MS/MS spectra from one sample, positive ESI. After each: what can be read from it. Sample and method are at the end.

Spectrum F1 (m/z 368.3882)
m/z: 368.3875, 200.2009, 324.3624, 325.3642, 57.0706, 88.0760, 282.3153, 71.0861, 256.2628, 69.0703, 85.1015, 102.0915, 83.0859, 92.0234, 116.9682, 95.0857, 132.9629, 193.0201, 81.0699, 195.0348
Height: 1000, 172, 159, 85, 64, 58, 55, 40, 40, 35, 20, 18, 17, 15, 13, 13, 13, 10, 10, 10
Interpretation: Likely formula C24H49NO ([M+H]+, ion C24H50NO+). Likely class: Fatty Acyls. Retention 9.9 min.
Peak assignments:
  368.3875: C24H50NO+ (precursor)
  324.3624: C22H46N+ (C2H4O lost)
  282.3153: C19H40N+ (C5H10O lost)
  200.2009: C12H26NO+ (C12H24 lost)
  102.0915: C5H12NO+
  95.0857: C7H11+
  88.0760: C4H10NO+
  85.1015: C6H13+
  83.0859: C6H11+
  81.0699: C6H9+
  71.0861: C5H11+
  69.0703: C5H9+
  57.0706: C4H9+
Ranked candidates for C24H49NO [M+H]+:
  N-dodecyldodecanamide, CCCCCCCCCCCCNC(=O)CCCCCCCCCCC, p=30%
  N-octylhexadecanamide, CCCCCCCCCCCCCCCC(=O)NCCCCCCCC, p=13%
  none of these, p=57%

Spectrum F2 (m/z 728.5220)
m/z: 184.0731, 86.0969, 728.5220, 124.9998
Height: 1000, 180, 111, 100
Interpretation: PC 32:3, C40H74NO8P, [M+H]+; phosphatidylcholine by its class-specific fragments. Sum composition; the individual chains are not resolved. Retention 10.0 min.
Peak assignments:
  728.5220: C40H75NO8P+ (precursor)
  184.0731: C5H15NO4P+
  124.9998: C2H6O4P+
  86.0969: C5H12N+

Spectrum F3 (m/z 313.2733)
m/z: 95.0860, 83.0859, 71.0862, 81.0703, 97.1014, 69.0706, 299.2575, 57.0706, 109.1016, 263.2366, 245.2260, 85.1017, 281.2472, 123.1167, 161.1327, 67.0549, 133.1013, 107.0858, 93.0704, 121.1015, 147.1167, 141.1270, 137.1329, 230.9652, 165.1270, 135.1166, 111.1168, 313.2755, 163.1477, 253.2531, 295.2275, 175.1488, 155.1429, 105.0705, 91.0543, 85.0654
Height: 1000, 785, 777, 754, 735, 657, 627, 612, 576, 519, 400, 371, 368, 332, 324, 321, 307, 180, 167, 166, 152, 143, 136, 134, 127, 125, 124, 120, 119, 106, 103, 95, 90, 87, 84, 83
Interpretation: The ion is C19H37O3+. Likely class: Fatty Acyls. Retention 10.1 min.
Peak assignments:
  313.2755: C19H37O3+ (precursor)
  281.2472: C18H33O2+ (CH4O lost)
  253.2531: C17H33O+ (C2H4O2 lost)
  245.2260: C18H29+ (CH8O3 lost)
  165.1270: C11H17O+ (C8H20O2 lost)
  163.1477: C12H19+ (C7H18O3 lost)
  161.1327: C12H17+ (C7H20O3 lost)
  155.1429: C10H19O+ (C9H18O2 lost)
  147.1167: C11H15+ (C8H22O3 lost)
  141.1270: C9H17O+ (C10H20O2 lost)
  137.1329: C10H17+ (C9H20O3 lost)
  135.1166: C10H15+ (C9H22O3 lost)
  133.1013: C10H13+ (C9H24O3 lost)
  123.1167: C9H15+ (C10H22O3 lost)
  121.1015: C9H13+ (C10H24O3 lost)
  111.1168: C8H15+
  109.1016: C8H13+
  107.0858: C8H11+
  105.0705: C8H9+
  97.1014: C7H13+
  95.0860: C7H11+
  93.0704: C7H9+
  91.0543: C7H7+
  85.1017: C6H13+
  85.0654: C5H9O+
  83.0859: C6H11+
  81.0703: C6H9+
  71.0862: C5H11+
  69.0706: C5H9+
  67.0549: C5H7+
  57.0706: C4H9+

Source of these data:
Organism or sample type: Homo sapiens
Acquired on: Q-Exactive MS
Study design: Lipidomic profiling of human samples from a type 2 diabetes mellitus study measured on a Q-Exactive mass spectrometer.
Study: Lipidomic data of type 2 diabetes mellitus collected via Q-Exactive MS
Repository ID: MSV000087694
